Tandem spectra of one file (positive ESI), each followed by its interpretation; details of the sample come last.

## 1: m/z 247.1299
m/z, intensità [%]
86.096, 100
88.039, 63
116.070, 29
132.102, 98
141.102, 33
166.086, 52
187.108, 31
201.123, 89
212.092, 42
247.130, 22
Main product ions: 201.123 C9H17N2O3+, 132.102 C6H14NO2+, 88.039 C3H6NO2+, 86.096 C5H12N+. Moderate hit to aspartylleucine, CC(C)CC(NC(=O)C(N)CC(=O)O)C(=O)O; C10H18N2O5 as [M+H]+. The formula is firmer than the structure. Belongs to Organic acids and derivatives > Carboxylic acids and derivatives. Eluted at 43 s.

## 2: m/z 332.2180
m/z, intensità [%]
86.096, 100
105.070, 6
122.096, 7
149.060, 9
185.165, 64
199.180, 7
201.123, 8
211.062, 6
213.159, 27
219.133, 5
Peaks explained: 213.159 C11H21N2O2+, 201.123 C9H17N2O3+, 185.165 C10H21N2O+, 149.060 C9H9O2+, 122.096 C8H12N+, 86.096 C5H12N+. C15H30N3O5+; most likely C15H29N3O5 as [M+H]+. No structure assigned. Likely class: Polypeptides. (p = 0.97). Eluted at 43 s.
Possible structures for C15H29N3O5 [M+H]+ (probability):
0.09 Leu-Val-Thr, CC(C)CC(N)C(=O)NC(C(=O)NC(C(=O)O)C(C)O)C(C)C
0.05 Val-Leu-Thr, CC(C)CC(NC(=O)C(N)C(C)C)C(=O)NC(C(=O)O)C(C)O
0.04 Ile-Val-Thr, CCC(C)C(N)C(=O)NC(C(=O)NC(C(=O)O)C(C)O)C(C)C
0.82 other

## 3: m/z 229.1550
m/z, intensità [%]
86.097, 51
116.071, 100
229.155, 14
Assigned ions: 116.071 C5H10NO2+, 86.097 C5H12N+. C11H21N2O3+; most likely C11H20N2O3 as [M+H]+. No structure assigned. Likely class: Carboxylic acids and derivatives. (p = 0.99). Eluted at 67 s.
Possible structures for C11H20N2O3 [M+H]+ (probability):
0.29 H-Ile-Pro-OH, CCC(C)C(N)C(=O)N1CCCC1C(=O)O
0.17 Leucylproline, CC(C)CC(N)C(=O)N1CCCC1C(=O)O
0.54 other

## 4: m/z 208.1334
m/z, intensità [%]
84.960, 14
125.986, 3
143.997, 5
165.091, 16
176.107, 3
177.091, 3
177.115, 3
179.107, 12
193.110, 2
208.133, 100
Assigned ions: 179.107 C11H15O2+, 177.091 C11H13O2+, 165.091 C10H13O2+. The ion is C12H18NO2+. Likely class: Tetrahydroisoquinolines. (p = 0.96). Eluted at 95 s.

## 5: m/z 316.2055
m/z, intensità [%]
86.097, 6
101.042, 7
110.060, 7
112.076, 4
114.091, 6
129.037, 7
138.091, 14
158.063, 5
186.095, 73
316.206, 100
Main product ions: 186.095 C9H16NOS+, 138.091 C8H12NO+, 129.037 C6H9OS+, 114.091 C6H12NO+, 110.060 C6H8NO+, 101.042 C5H9S+. Best ion formula, uncertain: C15H30N3O2S+. (p = 0.55). Eluted at 117 s.

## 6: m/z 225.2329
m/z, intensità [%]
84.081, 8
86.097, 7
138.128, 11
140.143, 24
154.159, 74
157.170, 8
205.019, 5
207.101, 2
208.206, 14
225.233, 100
Assigned ions: 208.206 C14H26N+, 157.170 C9H21N2+, 154.159 C10H20N+, 140.143 C9H18N+, 138.128 C9H16N+, 84.081 C5H10N+. C14H29N2+; most likely C14H28N2 as [M+H]+. No structure assigned. (p = 0.96). Eluted at 118 s.

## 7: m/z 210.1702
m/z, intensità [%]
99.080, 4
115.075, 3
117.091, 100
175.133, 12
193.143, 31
Peaks explained: 193.143 C9H21O4+, 175.133 C9H19O3+, 117.091 C6H13O2+. C9H24NO4+; most likely C9H20O4 as [M+NH4]+. No structure assigned. Likely class: Organooxygen compounds. (p = 0.99). Eluted at 126 s.
Possible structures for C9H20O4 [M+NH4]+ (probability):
0.12 1-[2-(2-hydroxypropoxy)propoxy]propan-2-ol, CC(O)COCC(C)OCC(C)O
0.08 3-[3-(3-hydroxypropoxy)propoxy]propan-1-ol, OCCCOCCCOCCCO
0.80 other

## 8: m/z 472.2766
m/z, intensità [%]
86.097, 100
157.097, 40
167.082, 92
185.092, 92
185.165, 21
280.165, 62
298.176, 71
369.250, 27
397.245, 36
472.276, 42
Fragment formulas: 298.176 C14H24N3O4+, 280.165 C14H22N3O3+, 185.092 C8H13N2O3+, 167.082 C8H11N2O2+, 157.097 C7H13N2O2+, 86.097 C5H12N+. C21H38N5O7+; most likely C21H37N5O7 as [M+H]+. No structure assigned. (p = 0.93). Eluted at 128 s.

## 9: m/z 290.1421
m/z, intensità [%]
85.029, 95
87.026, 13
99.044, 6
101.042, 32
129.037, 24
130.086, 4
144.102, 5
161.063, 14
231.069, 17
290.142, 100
Peaks explained: 231.069 C10H15O4S+, 161.063 C7H13O2S+, 129.037 C6H9OS+, 101.042 C5H9S+, 87.026 C4H7S+, 85.029 C4H5O2+. The ion is C13H24NO4S+. (p = 1.00). Eluted at 130 s.

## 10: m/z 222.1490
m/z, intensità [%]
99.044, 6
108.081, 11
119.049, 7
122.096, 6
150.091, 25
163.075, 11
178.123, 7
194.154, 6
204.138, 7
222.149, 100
Assigned ions: 204.138 C13H18NO+, 178.123 C11H16NO+, 163.075 C10H11O2+, 150.091 C9H12NO+, 119.049 C8H7O+, 108.081 C7H10N+. The ion is C13H20NO2+. (p = 0.93). Eluted at 131 s.

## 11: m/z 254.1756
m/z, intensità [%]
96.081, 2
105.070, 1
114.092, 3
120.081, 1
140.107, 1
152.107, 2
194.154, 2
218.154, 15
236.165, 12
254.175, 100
Main product ions: 236.165 C14H22NO2+, 218.154 C14H20NO+, 194.154 C12H20NO+, 152.107 C9H14NO+, 114.092 C6H12NO+, 96.081 C6H10N+. C14H24NO3+; most likely C14H23NO3 as [M+H]+. No structure assigned. (p = 0.84). Eluted at 134 s.

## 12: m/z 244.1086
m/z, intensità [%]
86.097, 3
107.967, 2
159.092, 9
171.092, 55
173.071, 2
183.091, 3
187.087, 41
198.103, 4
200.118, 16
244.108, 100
Peaks explained: 187.087 C11H11N2O+, 171.092 C11H11N2+. C13H14N3O2+; most likely C13H13N3O2 as [M+H]+. No structure assigned. (p = 0.84). Eluted at 137 s.

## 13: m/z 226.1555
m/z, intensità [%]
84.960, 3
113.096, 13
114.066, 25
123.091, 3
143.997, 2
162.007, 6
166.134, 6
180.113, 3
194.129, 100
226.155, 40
Main product ions: 194.129 C10H16N3O+, 114.066 C4H8N3O+, 113.096 C7H13O+. C11H20N3O2+; most likely C11H19N3O2 as [M+H]+. No structure assigned. (p = 0.96). Eluted at 137 s.

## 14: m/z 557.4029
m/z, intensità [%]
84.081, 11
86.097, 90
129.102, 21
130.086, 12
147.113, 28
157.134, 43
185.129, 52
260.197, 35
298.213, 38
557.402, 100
Main product ions: 185.129 C9H17N2O2+, 86.097 C5H12N+. C27H53N6O6+; most likely C27H52N6O6 as [M+H]+. No structure assigned. (p = 0.99). Eluted at 138 s.

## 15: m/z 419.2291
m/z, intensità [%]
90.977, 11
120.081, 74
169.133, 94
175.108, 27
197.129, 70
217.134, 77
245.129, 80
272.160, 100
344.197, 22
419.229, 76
Main product ions: 272.160 C12H22N3O4+, 169.133 C9H17N2O+. C21H31N4O5+; most likely C21H30N4O5 as [M+H]+. No structure assigned. Likely class: Polypeptides. (p = 0.94). Eluted at 144 s.
Possible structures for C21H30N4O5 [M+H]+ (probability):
0.23 CC(C)C(NC(=O)C1CCCN1C(=O)C(N)Cc1ccccc1)C(=O)NCC(=O)O (in silico)
0.77 other

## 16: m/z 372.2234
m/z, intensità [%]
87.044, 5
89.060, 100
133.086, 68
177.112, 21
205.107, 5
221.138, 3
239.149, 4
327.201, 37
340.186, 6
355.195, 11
C15H34NO9+; most likely C15H30O9 as [M+NH4]+. No structure assigned. Likely class: Carboxylic acids and derivatives. (p = 0.95). Eluted at 147 s.
Possible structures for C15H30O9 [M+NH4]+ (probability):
0.22 O=COCCOCCOCCOCCOCCOCCOCCO (in silico)
0.05 O=C(O)CCOCCOCCOCCOCCOCCOCCO
0.73 other

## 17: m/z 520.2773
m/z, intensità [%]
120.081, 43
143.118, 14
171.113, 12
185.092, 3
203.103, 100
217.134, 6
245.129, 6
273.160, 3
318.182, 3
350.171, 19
C25H38N5O7+; most likely C25H37N5O7 as [M+H]+. No structure assigned. Likely class: Polypeptides. (p = 1.00). Eluted at 148 s.

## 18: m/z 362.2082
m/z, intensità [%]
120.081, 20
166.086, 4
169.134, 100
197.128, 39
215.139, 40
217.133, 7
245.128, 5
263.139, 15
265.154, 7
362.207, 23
Main product ions: 265.154 C14H21N2O3+, 263.139 C14H19N2O3+, 215.139 C10H19N2O3+, 197.128 C10H17N2O2+, 169.134 C9H17N2O+, 120.081 C8H10N+. C19H28N3O4+; most likely C19H27N3O4 as [M+H]+. No structure assigned. (p = 0.94). Eluted at 150 s.
Possible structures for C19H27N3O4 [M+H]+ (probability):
0.49 Val-Pro-Phe, CC(C)C(N)C(=O)N1CCCC1C(=O)NC(Cc1ccccc1)C(=O)O
0.04 Val-Phe-Pro, CC(C)C(N)C(=O)NC(Cc1ccccc1)C(=O)N1CCCC1C(=O)O
0.04 Phe-Pro-Val, CC(C)C(NC(=O)C1CCCN1C(=O)C(N)Cc1ccccc1)C(=O)O
0.43 other

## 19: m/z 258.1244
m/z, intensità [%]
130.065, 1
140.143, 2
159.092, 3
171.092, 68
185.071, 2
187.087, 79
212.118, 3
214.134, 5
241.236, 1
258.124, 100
Peaks explained: 214.134 C13H16N3+, 187.087 C11H11N2O+, 171.092 C11H11N2+. C14H16N3O2+; most likely C14H15N3O2 as [M+H]+. No structure assigned. (p = 0.81). Eluted at 152 s.
Possible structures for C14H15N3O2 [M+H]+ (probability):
0.09 O=C1NCCc2c1cc(-c1ccncc1)n2CCO
0.04 CC(=O)N1CC=C(n2c(=O)[nH]c3ccccc32)CC1
0.87 other

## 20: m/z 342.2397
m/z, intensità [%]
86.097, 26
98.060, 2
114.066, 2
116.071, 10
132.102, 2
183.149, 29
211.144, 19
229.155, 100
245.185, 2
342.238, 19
Fragments: 229.155 C11H21N2O3+, 183.149 C10H19N2O+, 86.097 C5H12N+. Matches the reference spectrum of diprotin A. Formula C17H31N3O4, ion [M+H]+, structure CCC(C)C(N)C(=O)N1CCCC1C(=O)NC(C(=O)O)C(C)CC. No standard was run, so an isomer is possible. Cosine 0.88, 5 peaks. Eluted at 153 s.

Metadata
Sample origin: Tunicata
Instrument: 6545 Q-TOF LC/MS
Study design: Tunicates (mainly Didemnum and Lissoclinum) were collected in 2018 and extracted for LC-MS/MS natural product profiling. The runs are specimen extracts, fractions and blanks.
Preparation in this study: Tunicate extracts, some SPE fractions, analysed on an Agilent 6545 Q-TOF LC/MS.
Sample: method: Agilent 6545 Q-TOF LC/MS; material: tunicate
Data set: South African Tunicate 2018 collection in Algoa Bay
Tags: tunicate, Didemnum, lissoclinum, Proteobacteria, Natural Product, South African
